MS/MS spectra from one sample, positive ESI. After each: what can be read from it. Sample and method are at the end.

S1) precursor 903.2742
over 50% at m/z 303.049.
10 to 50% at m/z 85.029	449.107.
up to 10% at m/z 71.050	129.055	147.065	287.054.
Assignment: [M+H]+ of C39H50O24: CC1OC(OCC2OC(Oc3c(-c4ccc(O)cc4)oc4cc(OC5OC(CO)C(O)C(O)C5OC5OC(C)C(O)C(O)C5O)cc(O)c4c3=O)C(O)C(O)C2O)C(O)C(O)C1O, or an isomer much like it. RT 2.0 min.
Peaks: 449.107: C21H21O11+; 303.049: C15H11O7+; 287.054: C15H11O6+; 129.055: C6H9O3+; 85.029: C4H5O2+; 71.050: C4H7O+

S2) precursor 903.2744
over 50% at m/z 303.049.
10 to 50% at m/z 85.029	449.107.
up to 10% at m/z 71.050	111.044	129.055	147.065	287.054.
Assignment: [M+H]+ of C39H50O24: CC1OC(OCC2OC(Oc3c(-c4ccc(O)cc4)oc4cc(OC5OC(CO)C(O)C(O)C5OC5OC(C)C(O)C(O)C5O)cc(O)c4c3=O)C(O)C(O)C2O)C(O)C(O)C1O, or an isomer much like it. RT 2.0 min.
Peaks: 449.107: C21H21O11+; 303.049: C15H11O7+; 287.054: C15H11O6+; 129.055: C6H9O3+; 85.029: C4H5O2+; 71.050: C4H7O+

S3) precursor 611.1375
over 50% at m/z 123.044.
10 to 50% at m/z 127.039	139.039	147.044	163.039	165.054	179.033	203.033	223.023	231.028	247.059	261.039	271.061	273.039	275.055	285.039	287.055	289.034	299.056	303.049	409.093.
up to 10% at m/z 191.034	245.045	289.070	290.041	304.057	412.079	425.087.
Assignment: Ion formula C30H27O14+; adduct and structure open. RT 2.0 min.
Peaks: 425.087: C22H17O9+ loss of C8H10O5; 409.093: C22H17O8+; 303.049: C15H11O7+; 299.056: C16H11O6+; 289.070: C15H13O6+; 289.034: C14H9O7+; 287.055: C15H11O6+; 285.039: C15H9O6+; 275.055: C14H11O6+; 273.039: C14H9O6+; 271.061: C15H11O5+; 261.039: C13H9O6+; 247.059: C13H11O5+; 245.045: C13H9O5+; 231.028: C12H7O5+; 223.023: C10H7O6+; 203.033: C11H7O4+; 191.034: C10H7O4+; 179.033: C9H7O4+; 165.054: C9H9O3+; 163.039: C9H7O3+; 147.044: C9H7O2+; 139.039: C7H7O3+; 127.039: C6H7O3+; 123.044: C7H7O2+

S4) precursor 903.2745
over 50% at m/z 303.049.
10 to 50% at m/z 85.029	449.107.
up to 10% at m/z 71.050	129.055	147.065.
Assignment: [M+H]+ of C39H50O24: CC1OC(OCC2OC(Oc3c(-c4ccc(O)cc4)oc4cc(OC5OC(CO)C(O)C(O)C5OC5OC(C)C(O)C(O)C5O)cc(O)c4c3=O)C(O)C(O)C2O)C(O)C(O)C1O, or an isomer much like it. Likely class: Flavonoids. RT 3.5 min.
Peaks: 449.107: C21H21O11+; 303.049: C15H11O7+; 129.055: C6H9O3+; 85.029: C4H5O2+; 71.050: C4H7O+

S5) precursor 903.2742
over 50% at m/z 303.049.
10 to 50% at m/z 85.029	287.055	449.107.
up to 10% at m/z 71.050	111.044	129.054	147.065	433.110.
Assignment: [M+H]+ of C39H50O24: CC1OC(OCC2OC(Oc3c(-c4ccc(O)cc4)oc4cc(OC5OC(CO)C(O)C(O)C5OC5OC(C)C(O)C(O)C5O)cc(O)c4c3=O)C(O)C(O)C2O)C(O)C(O)C1O, or an isomer much like it. Likely class: Flavonoids. RT 3.6 min.
Peaks: 449.107: C21H21O11+; 303.049: C15H11O7+; 287.055: C15H11O6+; 129.054: C6H9O3+; 85.029: C4H5O2+; 71.050: C4H7O+

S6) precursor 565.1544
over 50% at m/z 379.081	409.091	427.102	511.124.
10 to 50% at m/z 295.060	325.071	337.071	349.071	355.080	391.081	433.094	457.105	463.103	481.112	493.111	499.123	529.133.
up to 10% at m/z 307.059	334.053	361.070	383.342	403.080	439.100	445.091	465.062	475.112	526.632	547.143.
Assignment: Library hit: Isoschaftoside; C26H28O14; [M+H]+; Oc1ccc(-c2cc(=O)c3c(O)c(C4OCC(O)C(O)C4O)c(O)c(C4OC(CO)C(O)C(O)C4O)c3o2)cc1. Ambiguous: Schaftoside (O=c1cc(-c2ccc(O)cc2)oc2c(C3OCC(O)C(O)C3O)c(O)c(C3OC(CO)C(O)C(O)C3O)c(O)c12) fits too. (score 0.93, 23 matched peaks). RT 3.7 min.
Peaks: 529.133: C26H25O12+ loss of 2 H2O; 511.124: C26H23O11+ loss of 3 H2O; 499.123: C25H23O11+ loss of CH6O3; 493.111: C26H21O10+ loss of H8O4; 481.112: C25H21O10+ loss of CH8O4; 463.103: C25H19O9+ loss of CH10O5; 445.091: C25H17O8+ loss of CH12O6; 427.102: C22H19O9+ loss of C4H10O5; 403.080: C23H15O7+ loss of C3H14O7; 355.080: C19H15O7+; 337.071: C19H13O6+; 325.071: C18H13O6+; 307.059: C18H11O5+; 295.060: C17H11O5+

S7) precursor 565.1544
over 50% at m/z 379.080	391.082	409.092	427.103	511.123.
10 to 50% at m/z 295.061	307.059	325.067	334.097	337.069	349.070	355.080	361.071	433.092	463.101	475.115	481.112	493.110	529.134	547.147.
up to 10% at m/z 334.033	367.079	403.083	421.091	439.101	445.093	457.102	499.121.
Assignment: C26H28O14, seen as [M+H]+. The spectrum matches Isoschaftoside, O=c1cc(-c2ccc(O)cc2)oc2c(C3OC(CO)C(O)C(O)C3O)c(O)c(C3OCC(O)C(O)C3O)c(O)c12 (MSI level 2). Could also be Schaftoside (O=c1cc(-c2ccc(O)cc2)oc2c(C3OCC(O)C(O)C3O)c(O)c(C3OC(CO)C(O)C(O)C3O)c(O)c12). Compound class: Phenylpropanoids and polyketides / Flavonoids. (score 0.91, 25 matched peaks). RT 3.8 min.
Peaks: 529.134: C26H25O12+ loss of 2 H2O; 511.123: C26H23O11+ loss of 3 H2O; 481.112: C25H21O10+ loss of CH8O4; 463.101: C25H19O9+ loss of CH10O5; 445.093: C25H17O8+ loss of CH12O6; 439.101: C23H19O9+ loss of C3H10O5; 433.092: C24H17O8+ loss of C2H12O6; 427.103: C22H19O9+ loss of C4H10O5; 421.091: C23H17O8+ loss of C3H12O6; 355.080: C19H15O7+; 295.061: C17H11O5+

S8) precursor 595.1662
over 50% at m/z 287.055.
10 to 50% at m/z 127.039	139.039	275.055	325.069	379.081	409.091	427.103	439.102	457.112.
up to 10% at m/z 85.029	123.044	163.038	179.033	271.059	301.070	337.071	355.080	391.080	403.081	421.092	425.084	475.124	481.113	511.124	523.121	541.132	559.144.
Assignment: Ion formula C27H31O15+; adduct and structure open. RT 3.8 min.
Peaks: 559.144: C27H27O13+ loss of 2 H2O; 541.132: C27H25O12+ loss of 3 H2O; 523.121: C27H23O11+ loss of H8O4; 511.124: C26H23O11+ loss of CH8O4; 481.113: C25H21O10+ loss of C2H10O5; 475.124: C23H23O11+ loss of C4H8O4; 457.112: C23H21O10+ loss of C4H10O5; 427.103: C22H19O9+ loss of C5H12O6; 355.080: C19H15O7+; 337.071: C19H13O6+; 301.070: C16H13O6+; 287.055: C15H11O6+; 275.055: C14H11O6+; 271.059: C15H11O5+; 179.033: C9H7O4+; 163.038: C9H7O3+; 139.039: C7H7O3+; 127.039: C6H7O3+; 123.044: C7H7O2+; 85.029: C4H5O2+

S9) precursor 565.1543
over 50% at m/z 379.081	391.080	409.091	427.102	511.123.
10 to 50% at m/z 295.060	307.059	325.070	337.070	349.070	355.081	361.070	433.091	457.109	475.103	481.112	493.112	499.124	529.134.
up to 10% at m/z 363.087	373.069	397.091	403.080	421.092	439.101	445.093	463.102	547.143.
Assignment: Putatively Isoschaftoside (C26H28O14, [M+H]+): O=c1cc(-c2ccc(O)cc2)oc2c(C3OC(CO)C(O)C(O)C3O)c(O)c(C3OCC(O)C(O)C3O)c(O)c12 The isomer Schaftoside (O=c1cc(-c2ccc(O)cc2)oc2c(C3OCC(O)C(O)C3O)c(O)c(C3OC(CO)C(O)C(O)C3O)c(O)c12) fits about as well. RT 3.9 min.
Peaks: 529.134: C26H25O12+ loss of 2 H2O; 511.123: C26H23O11+ loss of 3 H2O; 499.124: C25H23O11+ loss of CH6O3; 493.112: C26H21O10+ loss of H8O4; 481.112: C25H21O10+ loss of CH8O4; 475.103: C26H19O9+ loss of H10O5; 463.102: C25H19O9+ loss of CH10O5; 445.093: C25H17O8+ loss of CH12O6; 439.101: C23H19O9+ loss of C3H10O5; 433.091: C24H17O8+ loss of C2H12O6; 427.102: C22H19O9+ loss of C4H10O5; 421.092: C23H17O8+ loss of C3H12O6; 403.080: C23H15O7+ loss of C3H14O7; 355.081: C19H15O7+; 337.070: C19H13O6+; 325.070: C18H13O6+; 307.059: C18H11O5+; 295.060: C17H11O5+

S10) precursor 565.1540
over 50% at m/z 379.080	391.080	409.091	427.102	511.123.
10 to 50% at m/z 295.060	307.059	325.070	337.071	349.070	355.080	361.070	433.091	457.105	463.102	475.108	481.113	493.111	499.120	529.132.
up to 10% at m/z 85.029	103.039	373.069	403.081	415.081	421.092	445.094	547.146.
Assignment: Neutral formula C26H28O14 ([M+H]+); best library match Isoschaftoside, SMILES c1c(-c2ccc(O)cc2)oc2c(C3OC(CO)C(O)C(O)C3O)c(O)c(C3OCC(O)C(O)C3O)c(O)c2c1=O. Ambiguous: Schaftoside (O=c1cc(-c2ccc(O)cc2)oc2c(C3OCC(O)C(O)C3O)c(O)c(C3OC(CO)C(O)C(O)C3O)c(O)c12) fits too. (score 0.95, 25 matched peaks). RT 4.0 min.
Peaks: 529.132: C26H25O12+ loss of 2 H2O; 511.123: C26H23O11+ loss of 3 H2O; 493.111: C26H21O10+ loss of H8O4; 481.113: C25H21O10+ loss of CH8O4; 475.108: C19H23O14+ loss of C7H6; 463.102: C25H19O9+ loss of CH10O5; 433.091: C24H17O8+ loss of C2H12O6; 427.102: C22H19O9+ loss of C4H10O5; 421.092: C23H17O8+ loss of C3H12O6; 415.081: C24H15O7+ loss of C2H14O7; 403.081: C23H15O7+ loss of C3H14O7; 355.080: C19H15O7+; 337.071: C19H13O6+; 325.070: C18H13O6+; 307.059: C18H11O5+; 295.060: C17H11O5+

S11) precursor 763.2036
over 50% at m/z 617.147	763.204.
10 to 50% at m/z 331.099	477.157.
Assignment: Ion formula C33H40NaO19+; adduct and structure open. RT 4.0 min.
Peaks: 763.204: C33H40NaO19+ precursor; 617.147: C27H30NaO15+ loss of C6H10O4; 477.157: C18H30NaO13+; 331.099: C12H20NaO9+

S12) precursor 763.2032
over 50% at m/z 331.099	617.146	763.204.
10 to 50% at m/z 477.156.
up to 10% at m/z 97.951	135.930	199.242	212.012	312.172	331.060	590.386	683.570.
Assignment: Ion formula C33H40NaO19+; adduct and structure open. Likely class: Flavonoids. RT 4.0 min.
Peaks: 763.204: C33H40NaO19+ precursor; 617.146: C27H30NaO15+ loss of C6H10O4; 477.156: C18H30NaO13+; 331.099: C12H20NaO9+

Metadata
Sample origin: Cladrastis kentukea
Acquired on: Orbitrap Fusion
Setting: botanical garden, adult live plants
Material: leaf
Project: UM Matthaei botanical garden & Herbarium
